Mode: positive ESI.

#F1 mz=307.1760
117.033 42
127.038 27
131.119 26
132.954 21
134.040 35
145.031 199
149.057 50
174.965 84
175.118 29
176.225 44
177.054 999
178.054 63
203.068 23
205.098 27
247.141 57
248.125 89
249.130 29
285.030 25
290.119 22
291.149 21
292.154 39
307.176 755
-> [M+H]+ of C15H22N4O3. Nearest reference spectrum Feruloyl agmatine, COc1cc(C=CC(=O)NCCCCN=C(N)N)ccc1O; the fit is partial, so an isomer is as likely. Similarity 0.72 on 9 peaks. Retention 1.7 min.
Peak formulas, by exact mass: 117.033 = C8H5O+ | 177.054 = C10H9O3+ | 307.176 = C15H23N4O3+ (precursor)

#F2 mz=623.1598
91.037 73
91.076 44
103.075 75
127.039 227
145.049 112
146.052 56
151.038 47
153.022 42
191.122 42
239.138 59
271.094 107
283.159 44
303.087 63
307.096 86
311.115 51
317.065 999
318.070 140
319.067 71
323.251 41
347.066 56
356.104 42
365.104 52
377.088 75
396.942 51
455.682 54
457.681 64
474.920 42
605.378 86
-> Composition C28H31O16+; not identified further. Likely class: Flavonoids. Retention 2.9 min.
Peak formulas, by exact mass: 91.037 = C3H7O3+ | 91.076 = C4H11O2+ | 103.075 = C5H11O2+ | 127.039 = C6H7O3+ | 145.049 = C6H9O4+ | 151.038 = C8H7O3+ | 271.094 = C16H15O4+ | 303.087 = C16H15O6+ | 307.096 = C19H15O4+ | 317.065 = C16H13O7+

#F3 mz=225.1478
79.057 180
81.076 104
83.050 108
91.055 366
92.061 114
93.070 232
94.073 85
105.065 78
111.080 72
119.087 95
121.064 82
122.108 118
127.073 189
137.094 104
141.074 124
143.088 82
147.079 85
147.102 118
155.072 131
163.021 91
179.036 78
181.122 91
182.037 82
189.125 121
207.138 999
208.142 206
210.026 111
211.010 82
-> Composition C13H21O3+; not identified further. Retention 5.1 min.
Peak formulas, by exact mass: 83.050 = C5H7O+ | 91.055 = C7H7+ | 93.070 = C7H9+ | 111.080 = C7H11O+ | 121.064 = C8H9O+ | 137.094 = C9H13O+ loss of C4H8O2 | 147.079 = C10H11O+ loss of C3H10O2 | 147.102 = C7H15O3+ loss of C6H6 | 181.122 = C11H17O2+ loss of C2H4O | 207.138 = C13H19O2+ loss of H2O

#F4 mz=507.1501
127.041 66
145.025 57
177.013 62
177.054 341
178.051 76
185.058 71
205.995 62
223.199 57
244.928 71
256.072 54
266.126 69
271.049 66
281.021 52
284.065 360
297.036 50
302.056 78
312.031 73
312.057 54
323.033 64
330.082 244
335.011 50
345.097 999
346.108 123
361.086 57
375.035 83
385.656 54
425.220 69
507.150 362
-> Composition C24H27O12+; not identified further. Retention 3.5 min.
Peak formulas, by exact mass: 177.054 = C10H9O3+ | 185.058 = C12H9O2+ | 297.036 = C16H9O6+ | 345.097 = C18H17O7+ | 375.035 = C17H11O10+ | 507.150 = C24H27O12+ (precursor)

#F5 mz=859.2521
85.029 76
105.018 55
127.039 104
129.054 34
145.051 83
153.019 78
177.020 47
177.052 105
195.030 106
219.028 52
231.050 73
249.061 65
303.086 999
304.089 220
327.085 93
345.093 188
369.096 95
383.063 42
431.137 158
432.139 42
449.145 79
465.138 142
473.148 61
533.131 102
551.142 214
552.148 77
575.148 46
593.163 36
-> C37H47O23+; most likely C37H46O23 as [M+H]+. No structure assigned. Likely class: Flavonoids. Retention 2.5 min.
Peak formulas, by exact mass: 85.029 = C4H5O2+ | 105.018 = C3H5O4+ | 127.039 = C6H7O3+ | 153.019 = C7H5O4+ | 195.030 = C9H7O5+ | 219.028 = C11H7O5+ | 231.050 = C9H11O7+ | 249.061 = C9H13O8+ | 303.086 = C16H15O6+ | 327.085 = C18H15O6+ | 345.093 = C18H17O7+ | 369.096 = C20H17O7+ | 431.137 = C15H27O14+ | 465.138 = C22H25O11+ | 473.148 = C17H29O15+ | 575.148 = C20H31O19+

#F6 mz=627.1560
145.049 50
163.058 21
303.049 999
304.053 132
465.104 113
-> [M+H]+ of C27H30O17: Quercetin 3-O-sophoroside, O=c1c(OC2OC(CO)C(O)C(O)C2OC2OC(CO)C(O)C(O)C2O)c(-c2ccc(O)c(O)c2)oc2cc(O)cc(O)c12, or an isomer much like it. Likely class: Flavonoids. Retention 2.1 min.
Ranked candidates for C27H30O17 [M+H]+: 24% q-Gal-glu, O=c1c(OC2OC(CO)C(O)C(O)C2O)c(-c2ccc(O)c(O)c2)oc2cc(OC3OC(CO)C(O)C(O)C3O)cc(O)c12 | 7% Quercetin 3-gentiobioside, O=c1c(OC2OC(COC3OC(CO)C(O)C(O)C3O)C(O)C(O)C2O)c(-c2ccc(O)c(O)c2)oc2cc(O)cc(O)c12 | 7% Quercetin 3-O-sophoroside, O=c1c(OC2OC(CO)C(O)C(O)C2OC2OC(CO)C(O)C(O)C2O)c(-c2ccc(O)c(O)c2)oc2cc(O)cc(O)c12 | 4% Quercetin-3,4'-O-di-beta-glucoside, O=c1c(OC2OC(CO)C(O)C(O)C2O)c(-c2ccc(OC3OC(CO)C(O)C(O)C3O)c(O)c2)oc2cc(O)cc(O)c12 | 4% Quercetin 3-beta-laminaribioside, O=c1c(OC2OC(CO)C(O)C(OC3OC(CO)C(O)C(O)C3O)C2O)c(-c2ccc(O)c(O)c2)oc2cc(O)cc(O)c12 | 54% not listed
Peak formulas, by exact mass: 145.049 = C6H9O4+ | 303.049 = C15H11O7+ | 465.104 = C21H21O12+

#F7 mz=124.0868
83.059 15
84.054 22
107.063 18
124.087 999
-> Composition C6H10N3+; not identified further. Retention 13.8 min.
Peak formulas, by exact mass: 83.059 = C4H7N2+ loss of C2H3N | 84.054 = C3H6N3+ loss of C3H4 | 124.087 = C6H10N3+ (precursor)

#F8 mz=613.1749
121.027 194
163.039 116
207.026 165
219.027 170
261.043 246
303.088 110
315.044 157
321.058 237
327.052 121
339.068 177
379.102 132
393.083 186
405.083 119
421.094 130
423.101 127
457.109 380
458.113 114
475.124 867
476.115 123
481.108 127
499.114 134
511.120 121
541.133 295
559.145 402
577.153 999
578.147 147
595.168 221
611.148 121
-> C27H33O16+; most likely C27H32O16 as [M+H]+. No structure assigned. Retention 1.5 min.
Ranked candidates for C27H32O16 [M+H]+: 15% O=C(CC(=O)c1c(O)c(C2OC(CO)C(O)C(O)C2O)c(O)c(C2OC(CO)C(O)C(O)C2O)c1O)c1ccc(O)cc1 | 10% O=C1CC(O)(c2ccc(O)cc2)Oc2c1c(O)c(C1OC(CO)C(O)C(O)C1O)c(O)c2C1OC(CO)C(O)C(O)C1O | 75% not listed
Peak formulas, by exact mass: 121.027 = C7H5O2+ | 163.039 = C9H7O3+ | 207.026 = C10H7O5+ | 219.027 = C11H7O5+ | 261.043 = C6H13O11+ | 303.088 = C16H15O6+ | 321.058 = C15H13O8+ | 327.052 = C10H15O12+ | 339.068 = C15H15O9+ | 379.102 = C18H19O9+ | 421.094 = C16H21O13+ | 481.108 = C25H21O10+ | 511.120 = C26H23O11+ | 541.133 = C27H25O12+ loss of H8O4 | 559.145 = C27H27O13+ loss of 3 H2O | 577.153 = C27H29O14+ loss of 2 H2O | 595.168 = C27H31O15+ loss of H2O

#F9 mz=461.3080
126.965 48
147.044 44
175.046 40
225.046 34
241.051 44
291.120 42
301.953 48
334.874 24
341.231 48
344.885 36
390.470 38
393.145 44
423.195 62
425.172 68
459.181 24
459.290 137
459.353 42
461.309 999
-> No confident match or formula. Retention 5.2 min.

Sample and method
Organism or sample type: Citrus sinensis
Mass spectrometer: maXis 4G
Material: leaf
Extract: ethanol (100%)
Project: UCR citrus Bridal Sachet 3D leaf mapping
